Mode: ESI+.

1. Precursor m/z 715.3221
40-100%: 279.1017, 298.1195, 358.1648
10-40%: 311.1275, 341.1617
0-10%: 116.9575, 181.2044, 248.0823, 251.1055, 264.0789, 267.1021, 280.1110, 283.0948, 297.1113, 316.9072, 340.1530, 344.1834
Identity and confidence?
No confident match or formula. It comes off at 96 s.

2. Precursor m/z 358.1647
40-100%: 279.1014 [C18H15O3+ loss of C2H9NO2], 298.1198 [C18H18O4+•], 311.1275 [C19H19O4+ loss of CH5NO]
10-40%: 248.0831 [C17H12O2+•], 264.0781 [C17H12O3+•], 280.1091 [C18H16O3+•], 283.0962 [C17H15O4+ loss of C3H9NO], 296.1041 [C18H16O4+•], 297.1118 [C18H17O4+ loss of C2H7NO], 341.1620 [C20H23NO4+•], 358.1646 [precursor]
0-10%: 219.0804, 236.0831, 247.0752 [C17H11O2+], 251.0703, 251.1067 [C17H15O2+], 255.1010 [C16H15O3+], 265.0858 [C17H13O3+ loss of C3H11NO2], 267.1014 [C17H15O3+ loss of C3H9NO2], 281.0806 [C17H13O4+ loss of C3H11NO], 295.0963, 299.1272, 327.1218, 340.1540
Best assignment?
Composition C20H24NO5+; not identified further. Class: Aporphines. It comes off at 103 s.

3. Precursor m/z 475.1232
40-100%: 313.0706 [C17H13O6+]
10-40%: 298.0471 [C16H10O6+•], 475.1234 [precursor]
0-10%: 85.0284
Best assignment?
Composition C23H23O11+; not identified further. It comes off at 143 s.

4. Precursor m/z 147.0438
40-100%: 119.0492 [C8H7O+ loss of CO], 147.0440 [precursor]
10-40%: 91.0542 [C7H7+ loss of C2O2]
0-10%: 124.0149, 137.0118
Annotation?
Composition C9H7O2+; not identified further. May be an in-source fragment. It comes off at 149 s.

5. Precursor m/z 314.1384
40-100%: 177.0546 [C10H9O3+]
10-40%: 121.0648 [C8H9O+], 145.0283 [C9H5O2+], 314.1384 [precursor]
0-10%: 75.8755, 85.1077, 107.0491, 192.1017, 220.0980
What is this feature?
Composition C18H20NO4+; not identified further. Class: Phenols. It comes off at 150 s.

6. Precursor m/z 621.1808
40-100%: 69.0338 [C4H5O+], 287.0548 [C15H11O6+]
10-40%: 83.0494 [C5H7O+], 111.0443 [C6H7O2+], 129.0544 [C6H9O3+]
0-10%: 67.0619, 71.0494, 85.0284 [C4H5O2+], 189.0769, 370.6577, 433.1152, 493.7996, 511.1902, 511.4385, 563.7891
What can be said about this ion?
Likely formula C29H32O15 ([M+H]+, ion C29H33O15+). Class: Flavonoids. It comes off at 159 s.

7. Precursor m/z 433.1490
40-100%: 256.0729 [C15H12O4+•], 271.0963 [C16H15O4+ (piece *C1c2cc(C)cc(O)c2C(=O)c2c1ccc(O)c2OC)]
10-40%: 85.0285 [C4H5O2+], 287.0548
0-10%: 61.0288 [C2H5O2+], 69.0338 [C4H5O+], 81.0337 [C5H5O+], 97.0284 [C5H5O2+], 100.0756, 109.0284 [C6H5O2+], 127.0389 [C6H7O3+], 145.0493 [C6H9O4+], 147.0439, 171.1490
What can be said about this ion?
Putatively Homonataloin B (C22H24O9, [M+H]+): COc1c(O)ccc2c1C(=O)c1c(O)cc(C)cc1C2C1OC(CO)C(O)C(O)C1O. (Benzenoids > Anthracenes). It comes off at 162 s.

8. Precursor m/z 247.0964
40-100%: 247.0965 [precursor]
10-40%: 175.0389 [C10H7O3+ loss of C4H8O], 229.0860 [C14H13O3+ loss of H2O]
0-10%: 103.0537, 124.0869, 176.0468, 211.0750 [C14H11O2+ loss of 2 H2O], 214.0624
What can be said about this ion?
[M+H]+ of Marmesin (C14H14O4); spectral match. CC(C)(O)C1Cc2cc3ccc(=O)oc3cc2O1. It comes off at 163 s.

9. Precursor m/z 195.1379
40-100%: 93.0699 [C7H9+], 107.0854 [C8H11+ loss of C4H8O2], 109.1011 [C8H13+ loss of C4H6O2], 135.1167 [C10H15+ loss of C2H4O2], 149.1324 [C11H17+ loss of CH2O2], 159.1169 [C12H15+ loss of 2 H2O], 177.1272 [C12H17O+ loss of H2O], 195.1378 [precursor]
10-40%: 55.0547 [C4H7+], 67.0546 [C5H7+], 69.0702 [C5H9+], 79.0541 [C6H7+], 81.0700 [C6H9+], 95.0854 [C7H11+], 121.0643 [C8H9O+ loss of C4H10O], 121.1009 [C9H13+ loss of C3H6O2], 133.1011 [C10H13+ loss of C2H6O2], 139.0754 [C8H11O2+ loss of C4H8]
0-10%: 83.0856 [C6H11+], 84.9596, 91.0541 [C7H7+], 95.0490 [C6H7O+], 97.0647 [C6H9O+ loss of C6H10O], 97.1010 [C7H13+ loss of C5H6O2], 107.0491 [C7H7O+ loss of C5H12O], 109.0649 [C7H9O+ loss of C5H10O], 111.0803 [C7H11O+ loss of C5H8O], 117.0699 [C9H9+ loss of C3H10O2], 119.0855 [C9H11+ loss of C3H8O2], 131.0856 [C10H11+ loss of C2H8O2], 135.0441, 135.0804 [C9H11O+ loss of C3H8O], 136.0470, 153.0906 [C9H13O2+ loss of C3H6], 155.0701, 166.9948
Annotation?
Likely formula C12H18O2 ([M+H]+, ion C12H19O2+). Class: Lactones. It comes off at 178 s.

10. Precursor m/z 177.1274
40-100%: 159.1168 [C12H15+ loss of H2O], 177.1273 [precursor]
10-40%: 81.0700 [C6H9+ loss of C6H8O], 93.0699 [C7H9+ loss of C5H8O], 95.0855 [C7H11+ loss of C5H6O], 105.0700 [C8H9+ loss of C4H8O], 107.0855 [C8H11+ loss of C4H6O], 117.0698 [C9H9+ loss of C3H8O], 121.0648 [C8H9O+ loss of C4H8], 121.1011 [C9H13+ loss of C3H4O], 131.0854 [C10H11+ loss of C2H6O], 133.1011 [C10H13+ loss of C2H4O], 135.0803 [C9H11O+ loss of C3H6], 135.1167 [C10H15+ loss of C2H2O], 149.1325 [C11H17+ loss of CO]
0-10%: 55.0184 [C3H3O+], 55.0547 [C4H7+], 57.0339 [C3H5O+], 67.0545 [C5H7+], 69.0339 [C4H5O+], 69.0702 [C5H9+], 71.0494 [C4H7O+], 79.0544 [C6H7+ loss of C6H10O], 83.0493 [C5H7O+ loss of C7H10], 83.0857 [C6H11+ loss of C6H6O], 91.0542 [C7H7+ loss of C5H10O], 95.0491 [C6H7O+ loss of C6H10], 97.0649 [C6H9O+ loss of C6H8], 107.0493 [C7H7O+ loss of C5H10], 109.0648 [C7H9O+ loss of C5H8], 109.1012 [C8H13+ loss of C4H4O], 119.0855 [C9H11+ loss of C3H6O], 144.0932 [C11H12+•], 145.0284, 147.1168 [C11H15+ loss of CH2O], 149.0963 [C10H13O+ loss of C2H4]
Which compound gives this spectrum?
Composition C12H17O+; not identified further. Co-elutes with scan 9, which gives this ion as a fragment: possibly formed in the source. It comes off at 179 s.

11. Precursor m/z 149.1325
40-100%: 93.0699 [C7H9+ loss of C4H8], 107.0855 [C8H11+ loss of C3H6], 149.1324 [precursor]
10-40%: 69.0701 [C5H9+ loss of C6H8], 79.0544 [C6H7+ loss of C5H10], 81.0700 [C6H9+ loss of C5H8], 121.1011 [C9H13+ loss of C2H4]
0-10%: 55.0547 [C4H7+ loss of C7H10], 67.0546 [C5H7+ loss of C6H10], 83.0855, 91.0542 [C7H7+ loss of C4H10], 95.0490, 95.0854 [C7H11+ loss of C4H6], 105.0335, 105.0697, 121.0650
Which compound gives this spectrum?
Composition C11H17+; not identified further. May be an in-source fragment of scan 9. It comes off at 180 s.

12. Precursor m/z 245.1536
40-100%: 107.0854 [C8H11+], 135.0803 [C9H11O+], 137.0960 [C9H13O+], 245.1536 [precursor]
10-40%: 81.0699 [C6H9+], 93.0697 [C7H9+], 109.0647 [C7H9O+], 119.0855 [C9H11+], 163.0753 [C10H11O2+ loss of C6H10], 171.1163 [C13H15+ loss of C3H6O2], 199.1482 [C15H19+ loss of CH2O2], 209.1319 [C16H17+ loss of 2 H2O], 227.1428 [C16H19O+ loss of H2O]
0-10%: 67.0545 [C5H7+], 79.0544 [C6H7+], 91.0546 [C7H7+], 95.0851 [C7H11+], 105.0698 [C8H9+], 109.1012 [C8H13+], 121.0647 [C8H9O+], 123.0802 [C8H11O+], 133.1010 [C10H13+], 143.0859 [C11H11+], 145.1013 [C11H13+], 149.0963 [C10H13O+ loss of C6H8O], 157.1011 [C12H13+ loss of C4H8O2], 159.1159 [C12H15+ loss of C4H6O2], 161.0960 [C11H13O+ loss of C5H8O], 180.9842, 185.0956 [C13H13O+ loss of C3H8O], 185.1322 [C14H17+ loss of C2H4O2], 187.1114 [C13H15O+ loss of C3H6O], 189.1276 [C13H17O+ loss of C3H4O], 203.1434 [C14H19O+ loss of C2H2O], 212.1194, 217.1589 [C15H21O+ loss of CO]
Identity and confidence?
Composition C16H21O2+; not identified further. It comes off at 180 s.

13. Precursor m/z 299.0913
40-100%: 239.0703 [C15H11O3+ loss of C2H4O2], 267.0653 [C16H11O4+ loss of CH4O], 299.0912 [precursor]
10-40%: 72.0811, 211.0753 [C14H11O2+ loss of C3H4O3]
0-10%: 51.0059, 112.1111, 131.8947, 144.0733, 153.0700 [C12H9+], 181.0647 [C13H9O+], 197.0583, 199.9057, 209.0596, 225.0541, 228.1352, 238.0642, 259.1785, 284.0672
What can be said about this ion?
Likely formula C17H14O5 ([M+H]+, ion C17H15O5+). It comes off at 188 s.

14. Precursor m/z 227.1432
40-100%: 227.1431 [precursor]
10-40%: 119.0856 [C9H11+], 157.1014 [C12H13+ loss of C4H6O], 185.0959 [C13H13O+ loss of C3H6], 194.1092 [C15H14+•], 199.1479 [C15H19+ loss of CO], 209.1328 [C16H17+ loss of H2O], 212.1198 [C15H16O+•]
0-10%: 53.9080, 55.0548 [C4H7+], 81.0702 [C6H9+], 90.9762, 91.0540 [C7H7+], 100.1118, 107.0858 [C8H11+], 131.0850 [C10H11+ loss of C6H8O], 134.0002, 135.0803 [C9H11O+ loss of C7H8], 143.0857 [C11H11+ loss of C5H8O], 169.1002 [C13H13+ loss of C3H6O], 171.1166 [C13H15+ loss of C3H4O], 179.0854 [C14H11+ loss of C2H8O], 183.1178, 184.1241 [C14H16+•], 185.1327 [C14H17+ loss of C2H2O], 197.0977, 199.1109 [C14H15O+ loss of C2H4]
What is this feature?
Composition C16H19O+; not identified further. It comes off at 190 s.

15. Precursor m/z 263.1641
40-100%: 81.0700 [C6H9+], 107.0855 [C8H11+], 109.1012 [C8H13+], 135.0803 [C9H11O+], 137.0961 [C9H13O+]
10-40%: 67.0546 [C5H7+], 79.0544 [C6H7+], 93.0699 [C7H9+], 109.0647 [C7H9O+], 111.0440 [C6H7O2+], 119.0856 [C9H11+], 125.0961 [C8H13O+], 153.0910 [C9H13O2+], 163.0759 [C10H11O2+]
0-10%: 91.0543 [C7H7+], 95.0490 [C6H7O+], 95.0857 [C7H11+], 105.0698 [C8H9+], 111.0802 [C7H11O+], 121.1013 [C9H13+], 123.0803 [C8H11O+], 131.0858 [C10H11+], 133.1013 [C10H13+], 143.0853 [C11H11+], 145.1011 [C11H13+], 147.1169 [C11H15+], 149.0960 [C10H13O+], 157.1015 [C12H13+], 165.0913 [C10H13O2+ loss of C6H10O], 171.1168 [C13H15+ loss of C3H8O3], 177.0909 [C11H13O2+ loss of C5H10O], 199.1482 [C15H19+ loss of CH2O2 + H2O], 209.1325 [C16H17+ loss of 3 H2O], 217.1582 [C15H21O+ loss of CH2O2], 227.1425 [C16H19O+ loss of 2 H2O], 263.1627 [precursor]
Best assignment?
Composition C16H23O3+; not identified further. It comes off at 193 s.

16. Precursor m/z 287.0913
40-100%: 125.0597 [C7H9O2+], 135.0440 [C8H7O2+], 153.0546 [C8H9O3+], 163.0389 [C9H7O3+], 287.0913 [precursor]
10-40%: 107.0490 [C7H7O+], 111.0441 [C6H7O2+], 137.0234 [C7H5O3+], 137.0596 [C8H9O2+]
0-10%: 64.9061, 93.0335, 119.0491 [C8H7O+], 149.0600 [C9H9O2+], 177.0544 [C10H9O3+], 199.0775, 259.0971 [C15H15O4+ loss of CO]
What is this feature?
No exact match. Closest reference: Dihydrodaidzein, O=C1c2ccc(O)cc2OCC1c1ccc(O)cc1 ([M+H]+ 257.0808), shifted by +30.0106 (+CH2O). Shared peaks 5, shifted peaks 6. That gives C16H14O5 ([M+H]+). Treat the relationship as a lead only. It comes off at 198 s.

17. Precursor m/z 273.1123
40-100%: 137.0597 [C8H9O2+], 163.0753 [C10H11O2+]
10-40%: 91.0542 [C7H7+], 117.0700 [C9H9+], 123.0441 [C7H7O2+], 135.0443 [C8H7O2+], 145.0650 [C10H9O+], 273.1120 [precursor]
0-10%: 84.9596, 107.0491 [C7H7O+], 109.0648, 119.0491 [C8H7O+], 135.0801, 151.0758 [C9H11O2+], 155.9696, 181.1016, 199.0747, 209.0960 [C15H13O+ loss of CH2O2 + H2O], 220.0389, 227.1066 [C15H15O2+ loss of CH2O2], 229.0458, 237.0899, 238.0499, 244.0721, 255.1008 [C16H15O3+ loss of H2O]
What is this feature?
Composition C16H17O4+; not identified further. It comes off at 211 s.

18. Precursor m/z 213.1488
40-100%: 195.1380 [C12H19O2+ loss of H2O]
10-40%: 67.0546 [C5H7+], 69.0701 [C5H9+], 81.0700 [C6H9+], 93.0699 [C7H9+], 95.0856 [C7H11+], 97.1011 [C7H13+], 107.0857 [C8H11+], 121.1014 [C9H13+ loss of C3H8O3], 133.1011 [C10H13+ loss of C2H8O3], 141.0912 [C8H13O2+ loss of C4H8O], 155.1067 [C9H15O2+ loss of C3H6O], 157.0861 [C8H13O3+ loss of C4H8], 213.1480 [precursor]
0-10%: 55.0548 [C4H7+], 57.0704 [C4H9+], 71.0495 [C4H7O+], 73.0648, 79.0544 [C6H7+], 83.0856 [C6H11+], 97.0648, 109.1009 [C8H13+], 119.0852 [C9H11+ loss of C3H10O3], 123.0803 [C8H11O+ loss of C4H10O2], 127.0756 [C7H11O2+ loss of C5H10O], 129.0546 [C6H9O3+ loss of C6H12], 135.1171, 137.0961 [C9H13O+ loss of C3H8O2], 137.1324 [C10H17+ loss of C2H4O3], 147.1167 [C11H15+ loss of CH6O3], 149.1329 [C11H17+ loss of CH2O2 + H2O], 153.0915 [C9H13O2+ loss of C3H8O], 159.1167 [C12H15+ loss of 3 H2O], 171.1013 [C9H15O3+ loss of C3H6], 177.1274 [C12H17O+ loss of 2 H2O], 181.0859
What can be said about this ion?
Likely formula C12H20O3 ([M+H]+, ion C12H21O3+). It comes off at 218 s.

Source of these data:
MS platform: Q Exactive
Preparation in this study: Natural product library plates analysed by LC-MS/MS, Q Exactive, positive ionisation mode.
Sample metadata: method: Q Exactive, positive mode; material: natural product library plate
Data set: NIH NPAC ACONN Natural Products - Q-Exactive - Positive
